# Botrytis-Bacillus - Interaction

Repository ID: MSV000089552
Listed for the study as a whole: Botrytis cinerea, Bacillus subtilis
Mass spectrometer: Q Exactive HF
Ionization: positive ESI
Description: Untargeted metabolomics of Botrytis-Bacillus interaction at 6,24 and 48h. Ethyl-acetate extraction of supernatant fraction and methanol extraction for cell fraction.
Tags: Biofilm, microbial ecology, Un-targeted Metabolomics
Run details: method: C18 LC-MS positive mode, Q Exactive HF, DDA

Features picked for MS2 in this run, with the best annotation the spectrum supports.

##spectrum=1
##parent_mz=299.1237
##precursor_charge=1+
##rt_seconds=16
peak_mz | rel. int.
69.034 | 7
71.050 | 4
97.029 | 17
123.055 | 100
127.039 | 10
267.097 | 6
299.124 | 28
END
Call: C13H19N2O6+; most likely C13H19N2O6 as [M]+. No structure assigned. Likely class: Organooxygen compounds.
Annotated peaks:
69.034 C4H5O+
71.050 C4H7O+
97.029 C5H5O2+
123.055 C6H7N2O+
127.039 C6H7O3+
267.097 C12H15N2O5+ (loss of CH4O)
299.124 precursor
Structure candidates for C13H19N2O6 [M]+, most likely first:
COC1OC(C[n+]2cccc(C(N)=O)c2)C(O)C(O)C1O (in silico), p=16%
COC1OC(CO)C(O)C(O)C1[n+]1cccc(C(N)=O)c1 (in silico), p=4%
none of these, p=80%

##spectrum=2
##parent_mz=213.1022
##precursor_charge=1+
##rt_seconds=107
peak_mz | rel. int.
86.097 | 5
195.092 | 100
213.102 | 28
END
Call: C13H13N2O+; most likely C13H12N2O as [M+H]+. No structure assigned.
Annotated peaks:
195.092 C13H11N2+ (loss of H2O)
213.102 precursor
Structure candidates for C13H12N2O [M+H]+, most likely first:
Cordysinin C, CC(O)c1nccc2c1[nH]c1ccccc12, p=17%
2-(9H-beta-Carbolin-1-yl)ethanol, OCCc1nccc2c1[nH]c1ccccc12, p=5%
1-(9H-pyrido[3,4-b]indol-3-yl)ethanol, CC(O)c1cc2c(cn1)[nH]c1ccccc12, p=3%
none of these, p=75%

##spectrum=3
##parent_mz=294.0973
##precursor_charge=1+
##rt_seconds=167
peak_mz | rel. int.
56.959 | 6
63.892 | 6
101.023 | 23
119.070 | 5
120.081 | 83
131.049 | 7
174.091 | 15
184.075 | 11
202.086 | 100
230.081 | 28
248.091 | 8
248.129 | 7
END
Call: C14H16NO6+; most likely C14H15NO6 as [M+H]+. No structure assigned. Likely class: Carboxylic acids and derivatives.
Annotated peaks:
101.023 C4H5O3+
119.070 C5H11O3+
120.081 C8H10N+
131.049 C9H7O+
174.091 C11H12NO+
184.075 C12H10NO+
202.086 C12H12NO2+ (loss of C2H4O4)
230.081 C13H12NO3+ (loss of CH2O2 + H2O)
Structure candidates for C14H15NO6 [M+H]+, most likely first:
O=C(O)CCC(=O)C(=O)NC(Cc1ccccc1)C(=O)O (in silico), p=19%
O=C(CCC(=O)C(=O)O)NC(Cc1ccccc1)C(=O)O (in silico), p=3%
none of these, p=78%

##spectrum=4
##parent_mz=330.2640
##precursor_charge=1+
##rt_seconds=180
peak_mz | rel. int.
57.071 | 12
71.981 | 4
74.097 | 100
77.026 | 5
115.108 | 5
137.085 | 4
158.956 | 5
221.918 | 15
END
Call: Ion formula C18H36NO4+; adduct and structure open.
Annotated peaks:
57.071 C4H9+
74.097 C4H12N+
Structure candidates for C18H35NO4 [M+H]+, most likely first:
3-[2-carboxyethyl(dodecyl)amino]propanoic acid, CCCCCCCCCCCCN(CCC(=O)O)CCC(=O)O, p=20%
none of these, p=80%

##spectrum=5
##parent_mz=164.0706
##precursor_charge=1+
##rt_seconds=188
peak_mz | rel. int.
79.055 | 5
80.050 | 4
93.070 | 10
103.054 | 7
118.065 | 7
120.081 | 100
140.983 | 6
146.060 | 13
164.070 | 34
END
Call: Level 3: related to the [M+H]+ ion of 5-Hydroxy-2-methyl-1H-indole-3-carboxylic acid, Cc1[nH]c2ccc(O)cc2c1C(=O)O, with -CO (-27.9949 Da). That gives C9H9NO2 ([M+H]+). The link is tentative.
Annotated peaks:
79.055 C6H7+ (loss of C3H3NO2)
93.070 C7H9+ (loss of C2HNO2)
103.054 C8H7+ (loss of CH3NO2)
118.065 C8H8N+ (loss of CH2O2)
120.081 C8H10N+ (loss of CO2)
146.060 C9H8NO+ (loss of H2O)
164.070 precursor

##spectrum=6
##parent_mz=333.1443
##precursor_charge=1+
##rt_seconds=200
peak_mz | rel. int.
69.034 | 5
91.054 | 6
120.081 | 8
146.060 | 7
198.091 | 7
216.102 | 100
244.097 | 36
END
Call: Ion formula C17H21N2O5+; adduct and structure open. Likely class: Carboxylic acids and derivatives.
Annotated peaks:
69.034 C4H5O+
91.054 C7H7+
120.081 C8H10N+
146.060 C9H8NO+
198.091 C13H12NO+
216.102 C13H14NO2+
244.097 C14H14NO3+ (loss of C3H7NO2)

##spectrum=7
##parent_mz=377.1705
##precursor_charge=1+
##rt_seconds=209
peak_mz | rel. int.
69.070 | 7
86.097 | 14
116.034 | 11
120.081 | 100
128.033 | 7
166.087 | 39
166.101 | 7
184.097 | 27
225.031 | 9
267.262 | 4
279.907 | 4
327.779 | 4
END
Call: C19H25N2O6+; most likely C19H24N2O6 as [M+H]+. No structure assigned. Likely class: Carboxylic acids and derivatives.
Annotated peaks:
69.070 C5H9+
86.097 C5H12N+
116.034 C4H6NO3+
120.081 C8H10N+
166.087 C9H12NO2+
184.097 C9H14NO3+
Structure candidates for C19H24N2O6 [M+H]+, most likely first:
CCC(C)C(NC(=O)C=CC(=O)O)C(=O)NC(Cc1ccccc1)C(=O)O (in silico), p=10%
none of these, p=90%

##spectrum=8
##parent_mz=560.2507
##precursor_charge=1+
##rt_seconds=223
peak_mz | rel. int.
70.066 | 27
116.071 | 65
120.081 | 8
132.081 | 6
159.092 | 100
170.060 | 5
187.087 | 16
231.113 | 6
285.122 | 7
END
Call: Ion formula C30H34N5O6+; adduct and structure open. Likely class: Carboxylic acids and derivatives.
Annotated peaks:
70.066 C4H8N+
116.071 C5H10NO2+
120.081 C8H10N+
132.081 C9H10N+
159.092 C10H11N2+
170.060 C11H8NO+
187.087 C11H11N2O+
231.113 C13H15N2O2+
